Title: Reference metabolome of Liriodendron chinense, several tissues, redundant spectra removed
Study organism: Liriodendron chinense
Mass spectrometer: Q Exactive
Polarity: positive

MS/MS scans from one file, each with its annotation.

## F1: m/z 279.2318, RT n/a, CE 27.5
81.0705(1000) = C6H9+ (C12H22O2 lost)
67.0550(986) = C5H7+
95.0860(857) = C7H11+ (C11H20O2 lost)
109.1015(444) = C8H13+ (C10H18O2 lost)
279.2318(393) = precursor
123.1170(245) = C9H15+ (C9H16O2 lost)
149.0234(241)
93.0704(140) = C7H9+ (C11H22O2 lost)
79.0549(138) = C6H7+
69.0706(104) = C5H9+
Best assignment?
Composition C18H31O2+; not identified further. Class: Fatty Acyls.

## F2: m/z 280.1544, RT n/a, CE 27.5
280.1544(1000) = precursor
175.0754(161) = C11H11O2+ (C4H11NO2 lost)
61.0293(97) = C2H5O2+
147.0805(92) = C10H11O+ (C5H11NO3 lost)
84.0814(82) = C5H10N+ (C10H12O4 lost)
129.0702(79) = C10H9+ (C5H13NO4 lost)
136.0756(72) = C8H10NO+ (C7H12O3 lost)
177.0909(63) = C11H13O2+ (C4H9NO2 lost)
150.0267(62)
262.1434(59) = C15H20NO3+ (H2O lost)
Identity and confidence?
Composition C15H22NO4+; not identified further.

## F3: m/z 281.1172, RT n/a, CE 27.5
281.1172(1000) = precursor
250.0989(503) = C17H14O2+•
249.0912(318) = C17H13O2+ (CH4O lost)
251.0705(284) = C16H11O3+ (C2H6 lost)
266.0939(245) = C17H14O3+•
234.0676(241) = C16H10O2+•
221.0961(226) = C16H13O+ (C2H4O2 lost)
178.0778(206) = C14H10+•
218.0728(175) = C16H10O+•
233.0597(173) = C16H9O2+ (C2H8O lost)
What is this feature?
Composition C18H17O3+; not identified further.

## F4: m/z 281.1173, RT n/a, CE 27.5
281.1170(1000) = precursor
221.0962(539) = C16H13O+ (C2H4O2 lost)
178.0777(487) = C14H10+•
266.0934(462) = C17H14O3+•
251.0703(402) = C16H11O3+ (C2H6 lost)
249.0911(324) = C17H13O2+ (CH4O lost)
203.0856(271) = C16H11+ (C2H6O3 lost)
202.0777(247) = C16H10+•
206.0726(238) = C15H10O+•
234.0676(202) = C16H10O2+•
Annotation?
Composition C18H17O3+; not identified further.

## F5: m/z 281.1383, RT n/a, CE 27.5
281.1386(1000) = precursor
133.1012(878) = C10H13+ (C5H8O5 lost)
107.0860(748) = C8H11+ (C7H10O5 lost)
105.0703(731) = C8H9+ (C7H12O5 lost)
81.0706(702) = C6H9+
263.1280(688) = C15H19O4+ (H2O lost)
151.1118(680) = C10H15O+ (C5H6O4 lost)
93.0704(599) = C7H9+ (C8H12O5 lost)
145.1011(535) = C11H13+ (C4H8O5 lost)
217.1221(479) = C14H17O2+ (CH2O2 + H2O lost)
Annotation?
Composition C15H21O5+; not identified further.

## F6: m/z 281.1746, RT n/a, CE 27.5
79.0549(1000) = C6H7+
67.0550(835) = C5H7+
91.0548(790) = C7H7+ (C9H18O4 lost)
93.0704(775) = C7H9+ (C9H16O4 lost)
81.0705(661) = C6H9+
105.0703(597) = C8H9+ (C8H16O4 lost)
95.0860(429) = C7H11+ (C9H14O4 lost)
83.0497(422) = C5H7O+ (C11H18O3 lost)
147.1167(385) = C11H15+ (C5H10O4 lost)
55.0551(379) = C4H7+
Which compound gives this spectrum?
Composition C16H25O4+; not identified further.

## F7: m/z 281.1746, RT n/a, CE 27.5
79.0549(1000) = C6H7+
67.0550(918) = C5H7+
91.0548(786) = C7H7+ (C9H18O4 lost)
93.0704(736) = C7H9+ (C9H16O4 lost)
81.0705(638) = C6H9+
105.0703(527) = C8H9+ (C8H16O4 lost)
147.1168(395) = C11H15+ (C5H10O4 lost)
95.0860(384) = C7H11+ (C9H14O4 lost)
83.0498(346) = C5H7O+ (C11H18O3 lost)
281.1746(339) = precursor
Identity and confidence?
Composition C16H25O4+; not identified further.

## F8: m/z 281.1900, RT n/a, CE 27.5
281.1901(1000) = precursor
223.1480(859) = C17H19+ (C3H6O lost)
193.1012(299) = C15H13+ (C5H12O lost)
208.1245(220) = C16H16+•
263.1795(219) = C20H23+ (H2O lost)
119.0857(207) = C9H11+ (C11H14O lost)
195.1169(197) = C15H15+ (C5H10O lost)
181.1012(192) = C14H13+ (C6H12O lost)
169.1013(154) = C13H13+ (C7H12O lost)
221.1325(145) = C17H17+ (C3H8O lost)
Which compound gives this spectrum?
Composition C20H25O+; not identified further.

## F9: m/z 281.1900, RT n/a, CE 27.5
281.1901(1000) = precursor
223.1480(859) = C17H19+ (C3H6O lost)
193.1012(299) = C15H13+ (C5H12O lost)
208.1245(220) = C16H16+•
263.1795(219) = C20H23+ (H2O lost)
119.0857(207) = C9H11+ (C11H14O lost)
195.1169(197) = C15H15+ (C5H10O lost)
181.1012(192) = C14H13+ (C6H12O lost)
169.1013(154) = C13H13+ (C7H12O lost)
221.1325(145) = C17H17+ (C3H8O lost)
What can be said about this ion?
Composition C20H25O+; not identified further.

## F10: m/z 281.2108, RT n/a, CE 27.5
81.0706(1000) = C6H9+
95.0861(842) = C7H11+ (C10H18O3 lost)
67.0550(693) = C5H7+
93.0704(643) = C7H9+ (C10H20O3 lost)
105.0702(592) = C8H9+ (C9H20O3 lost)
133.1014(580) = C10H13+ (C7H16O3 lost)
107.0858(533) = C8H11+ (C9H18O3 lost)
109.1015(507) = C8H13+ (C9H16O3 lost)
91.0548(474) = C7H7+ (C10H22O3 lost)
95.0495(443) = C6H7O+ (C11H22O2 lost)
Annotation?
Composition C17H29O3+; not identified further.

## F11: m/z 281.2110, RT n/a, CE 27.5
281.2120(1000) = precursor
95.0860(952) = C7H11+ (C10H18O3 lost)
203.1798(821) = C15H23+ (C2H6O3 lost)
81.0705(815) = C6H9+
147.1172(609) = C11H15+ (C6H14O3 lost)
121.1018(557) = C9H13+ (C8H16O3 lost)
105.0704(553) = C8H9+ (C9H20O3 lost)
93.0704(542) = C7H9+ (C10H20O3 lost)
119.0856(535) = C9H11+ (C8H18O3 lost)
109.1013(483) = C8H13+ (C9H16O3 lost)
Identity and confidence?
Composition C17H29O3+; not identified further.

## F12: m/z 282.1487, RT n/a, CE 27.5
265.1223(1000) = C18H17O2+ (NH3 lost)
250.0989(453) = C17H14O2+•
235.0754(358)
234.1038(277) = C17H14O+•
219.0804(109) = C16H11O+ (C2H9NO lost)
207.0804(82) = C15H11O+ (C3H9NO lost)
191.0857(62) = C15H11+ (C3H9NO2 lost)
233.0964(59) = C17H13O+ (CH7NO lost)
221.0959(56) = C16H13O+ (C2H7NO lost)
236.0824(56)
Which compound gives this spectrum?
Composition C18H20NO2+; not identified further. Class: Aporphines.

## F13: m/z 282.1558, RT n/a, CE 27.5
152.0566(1000) = C5H6N5O+ (C7H14O2 lost)
282.1558(211) = precursor
153.0406(122) = C5H5N4O2+ (C7H15NO lost)
81.0705(53) = C6H9+
267.0651(53)
265.1220(52)
135.0301(42) = C5H3N4O+ (C7H17NO2 lost)
239.0704(41)
193.0647(35)
71.0499(31)
Identity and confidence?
C12H20N5O3+; most likely C12H19N5O3 as [M+H]+. No structure assigned. Class: Imidazopyrimidines.

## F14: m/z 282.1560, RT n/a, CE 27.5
152.0567(1000) = C5H6N5O+ (C7H14O2 lost)
153.0409(100) = C5H5N4O2+ (C7H15NO lost)
71.0499(88) = C4H7O+
282.1564(81) = precursor
113.0964(42) = C7H13O+ (C5H7N5O2 lost)
110.0353(37) = C4H4N3O+ (C8H16N2O2 lost)
205.0647(37)
233.0598(37)
81.0704(32)
120.0812(27)
What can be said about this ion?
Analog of Omaciclovir (Nc1nc(=O)c2ncn(CC(CO)CCO)c2[nH]1); mass difference +28.0313, +C2H4. 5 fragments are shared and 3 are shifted. Likely C12H19N5O3, observed as [M+H]+. The formula is firmer than the structure.

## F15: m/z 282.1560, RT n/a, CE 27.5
152.0567(1000) = C5H6N5O+ (C7H14O2 lost)
153.0409(100) = C5H5N4O2+ (C7H15NO lost)
71.0499(88) = C4H7O+
282.1564(81) = precursor
113.0964(42) = C7H13O+ (C5H7N5O2 lost)
110.0353(37) = C4H4N3O+ (C8H16N2O2 lost)
205.0647(37)
233.0598(37)
81.0704(32)
120.0812(27)
Best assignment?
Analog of Omaciclovir (Nc1nc(=O)c2ncn(CC(CO)CCO)c2[nH]1); mass difference +28.0313, +C2H4. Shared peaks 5, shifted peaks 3. Ion C12H20N5O3+, neutral C12H19N5O3. The link is tentative.

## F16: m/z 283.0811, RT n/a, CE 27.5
121.0286(1000) = C7H5O2+ (C6H10O5 lost)
151.0390(120) = C8H7O3+ (C5H8O4 lost)
139.0390(86) = C7H7O3+ (C6H8O4 lost)
89.0602(70) = C4H9O2+ (C9H6O5 lost)
95.0497(70) = C6H7O+ (C7H8O6 lost)
81.0341(69) = C5H5O+
151.0752(57) = C9H11O2+ (C4H4O5 lost)
85.0290(56) = C4H5O2+ (C9H10O5 lost)
95.0861(53) = C7H11+ (C6H4O7 lost)
123.0807(51) = C8H11O+ (C5H4O6 lost)
Best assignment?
Composition C13H15O7+; not identified further.

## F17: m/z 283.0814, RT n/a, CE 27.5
121.0286(1000) = C7H5O2+ (C6H10O5 lost)
89.0603(129) = C4H9O2+ (C9H6O5 lost)
151.0391(105) = C8H7O3+ (C5H8O4 lost)
139.0390(85) = C7H7O3+ (C6H8O4 lost)
81.0342(71) = C5H5O+
95.0497(70) = C6H7O+ (C7H8O6 lost)
123.0806(59) = C8H11O+ (C5H4O6 lost)
85.0291(53) = C4H5O2+ (C9H10O5 lost)
151.0752(53) = C9H11O2+ (C4H4O5 lost)
95.0861(52) = C7H11+ (C6H4O7 lost)
What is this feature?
Composition C13H15O7+; not identified further.

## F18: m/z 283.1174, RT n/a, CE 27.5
123.0806(1000) = C8H11O+ (C6H8O5 lost)
151.0754(947) = C9H11O2+ (C5H8O4 lost)
95.0860(765) = C7H11+ (C7H8O6 lost)
81.0705(479) = C6H9+
169.0497(423) = C8H9O4+ (C6H10O2 lost)
283.1183(413) = precursor
240.0652(266)
67.0550(216) = C5H7+
55.0187(198) = C3H3O+
265.1070(193) = C14H17O5+ (H2O lost)
Annotation?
Composition C14H19O6+; not identified further.

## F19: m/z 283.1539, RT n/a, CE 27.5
227.1276(1000) = C12H19O4+ (C3H4O lost)
163.1117(772) = C11H15O+ (C4H8O4 lost)
135.1169(508) = C10H15+ (C5H8O5 lost)
95.0860(438) = C7H11+ (C8H12O5 lost)
93.0704(435) = C7H9+ (C8H14O5 lost)
79.0549(356) = C6H7+
145.1011(313) = C11H13+ (C4H10O5 lost)
107.0859(299) = C8H11+ (C7H12O5 lost)
81.0705(263) = C6H9+
67.0550(259) = C5H7+
Annotation?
C15H23O5+; most likely C15H22O5 as [M+H]+. No structure assigned.

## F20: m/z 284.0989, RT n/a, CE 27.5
152.0567(1000) = C5H6N5O+ (C5H8O4 lost)
153.0407(85) = C5H5N4O2+ (C5H9NO3 lost)
135.0302(47) = C5H3N4O+ (C5H11NO4 lost)
110.0350(28)
128.0458(18)
69.9519(12)
261.0312(11)
98.9758(10)
What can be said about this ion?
C10H14N5O5+; most likely C10H13N5O5 as [M+H]+. No structure assigned. Class: Purine nucleosides.
Structure candidates for C10H13N5O5 [M+H]+, most likely first: Guanosine, Nc1nc2c(ncn2C2OC(CO)C(O)C2O)c(=O)[nH]1 43% | other 57%

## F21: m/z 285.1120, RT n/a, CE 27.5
253.0859(1000) = C16H13O3+ (CH4O lost)
285.1118(486) = precursor
225.0909(407) = C15H13O2+ (C2H4O2 lost)
165.0699(286) = C13H9+ (C4H8O4 lost)
221.0597(275) = C15H9O2+ (C2H8O2 lost)
193.0649(230) = C14H9O+ (C3H8O3 lost)
210.0676(192) = C14H10O2+•
161.0598(165) = C10H9O2+ (C7H8O2 lost)
181.0499(128) = C9H9O4+ (C8H8 lost)
238.0626(102) = C15H10O3+•
What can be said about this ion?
Composition C17H17O4+; not identified further.

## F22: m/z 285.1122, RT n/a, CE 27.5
253.0860(1000) = C16H13O3+ (CH4O lost)
225.0910(768) = C15H13O2+ (C2H4O2 lost)
285.1119(723) = precursor
165.0700(355) = C13H9+ (C4H8O4 lost)
221.0599(311) = C15H9O2+ (C2H8O2 lost)
133.0608(291)
193.0651(263) = C14H9O+ (C3H8O3 lost)
161.0598(256) = C10H9O2+ (C7H8O2 lost)
210.0676(253) = C14H10O2+•
241.0682(157)
Best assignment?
Composition C17H17O4+; not identified further.

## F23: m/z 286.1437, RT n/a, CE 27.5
107.0495(1000) = C7H7O+ hydroxybenzyl
286.1437(393) = precursor
269.1172(341) = C17H17O3+ (NH3 lost)
175.0756(141) = C11H11O2+ (C6H9NO lost)
143.0493(117) = C10H7O+ (C7H13NO2 lost)
237.0912(103) = C16H13O2+ (CH7NO lost)
209.0963(89) = C15H13O+ (C2H7NO2 lost)
137.0597(73) = C8H9O2+ (C9H11NO lost)
115.0545(69) = C9H7+ (C8H13NO3 lost)
145.0649(67) = C10H9O+ (C7H11NO2 lost)
What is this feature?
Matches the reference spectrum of Coclaurine. Formula C17H19NO3, ion [M+H]+, structure COc1cc2c(cc1O)C(Cc1ccc(O)cc1)NCC2. Belongs to Organoheterocyclic compounds / Isoquinolines and derivatives.

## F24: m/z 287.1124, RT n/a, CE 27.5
125.0600(1000) = C7H9O2+ (C6H10O5 lost)
151.0391(899) = C8H7O3+ (C5H12O4 lost)
287.1112(506) = precursor
177.0547(399) = C10H9O3+ (C3H10O4 lost)
135.0441(355) = C8H7O2+ (C5H12O5 lost)
107.0496(297) = C7H7O+ (C6H12O6 lost)
165.0548(290) = C9H9O3+ (C4H10O4 lost)
110.0367(260) = C6H6O2+•
149.0601(243) = C9H9O2+ (C4H10O5 lost)
111.0445(242) = C6H7O2+ (C7H12O5 lost)
Best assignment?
Formula C13H18O7 ([M+H]+), rings plus double bonds: 5. No structure assigned.

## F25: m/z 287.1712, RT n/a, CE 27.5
287.1714(1000) = precursor
113.0600(811) = C6H9O2+ (C6H14N4O2 lost)
70.0659(732) = C4H8N+
175.1191(316) = C6H15N4O2+ (C6H8O2 lost)
158.0924(258) = C6H12N3O2+ (C6H11NO2 lost)
95.0497(206) = C6H7O+ (C6H16N4O3 lost)
116.0709(205) = C5H10NO2+ (C7H13N3O2 lost)
85.0654(170) = C5H9O+
72.0816(158) = C4H10N+
60.0565(146)
What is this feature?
C12H23N4O4+; most likely C12H22N4O4 as [M+H]+. No structure assigned. Class: Carboxylic acids and derivatives.
Structure candidates for C12H22N4O4 [M+H]+, most likely first: CC(=O)CCCC(=O)NC(CCCNC(=N)N)C(=O)O (in silico) 12% | CCC(=O)CCC(=O)NC(CCCNC(=N)N)C(=O)O (in silico) 3% | other 85%

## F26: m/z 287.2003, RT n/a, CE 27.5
121.1013(1000) = C9H13+ (C10H14O2 lost)
93.0703(774) = C7H9+ (C12H18O2 lost)
287.2007(684) = precursor
95.0860(439) = C7H11+ (C12H16O2 lost)
105.0702(328) = C8H9+ (C11H18O2 lost)
269.1897(296) = C19H25O+ (H2O lost)
107.0859(252) = C8H11+ (C11H16O2 lost)
211.1479(247) = C16H19+ (C3H8O2 lost)
79.0548(234) = C6H7+
119.0857(233) = C9H11+ (C10H16O2 lost)
Identity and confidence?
Composition C19H27O2+; not identified further.

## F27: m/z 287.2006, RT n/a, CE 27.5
121.1014(1000) = C9H13+ (C10H14O2 lost)
93.0704(700) = C7H9+ (C12H18O2 lost)
287.2009(513) = precursor
95.0861(405) = C7H11+ (C12H16O2 lost)
105.0703(285) = C8H9+ (C11H18O2 lost)
79.0549(215) = C6H7+
269.1901(215) = C19H25O+ (H2O lost)
107.0859(205) = C8H11+ (C11H16O2 lost)
211.1481(202) = C16H19+ (C3H8O2 lost)
81.0706(198) = C6H9+
What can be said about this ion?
Composition C19H27O2+; not identified further.

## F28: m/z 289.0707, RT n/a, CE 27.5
153.0182(1000) = C7H5O4+ (C8H8O2 lost)
289.0705(677) = precursor
163.0390(620) = C9H7O3+ (C6H6O3 lost)
135.0441(178) = C8H7O2+ (C7H6O4 lost)
145.0283(115) = C9H5O2+ (C6H8O4 lost)
117.0337(83) = C8H5O+ (C7H8O5 lost)
183.1168(62)
81.0705(61)
89.0391(59) = C7H5+
179.0339(57) = C9H7O4+ (C6H6O2 lost)
Annotation?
[M+H]+ of C15H12O6. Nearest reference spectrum Eriodictyol, O=C1CC(c2ccc(O)c(O)c2)Oc2cc(O)cc(O)c21; the fit is partial, so an isomer is as likely. The isomer O=C1c2cc(O)cc(O)c2OCC1c1ccc(O)c(O)c1 fits about as well. Compound class: Flavonoids.

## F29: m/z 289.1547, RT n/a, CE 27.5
164.0706(1000) = C9H10NO2+ (C7H11NO lost)
289.1546(669) = precursor
271.1441(208) = C16H19N2O2+ (H2O lost)
120.0810(121) = C8H10N+ (C8H11NO3 lost)
124.0759(97) = C7H10NO+ (C9H11NO2 lost)
148.0756(83) = C9H10NO+ (C7H11NO2 lost)
91.0548(76) = C7H7+ (C9H14N2O3 lost)
81.0706(64) = C6H9+
134.0599(63) = C8H8NO+ (C8H13NO2 lost)
136.0757(63) = C8H10NO+ (C8H11NO2 lost)
Identity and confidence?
Composition C16H21N2O3+; not identified further.

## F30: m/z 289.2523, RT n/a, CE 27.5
289.2524(1000) = precursor
81.0705(718) = C6H9+
95.0860(714) = C7H11+ (C13H22O lost)
107.0859(409) = C8H11+ (C12H22O lost)
93.0704(396) = C7H9+ (C13H24O lost)
105.0703(389) = C8H9+ (C12H24O lost)
119.0857(377) = C9H11+ (C11H22O lost)
67.0550(363) = C5H7+
109.1015(346) = C8H13+ (C12H20O lost)
133.1013(320) = C10H13+ (C10H20O lost)
Annotation?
Composition C20H33O+; not identified further. Class: Prenol lipids.
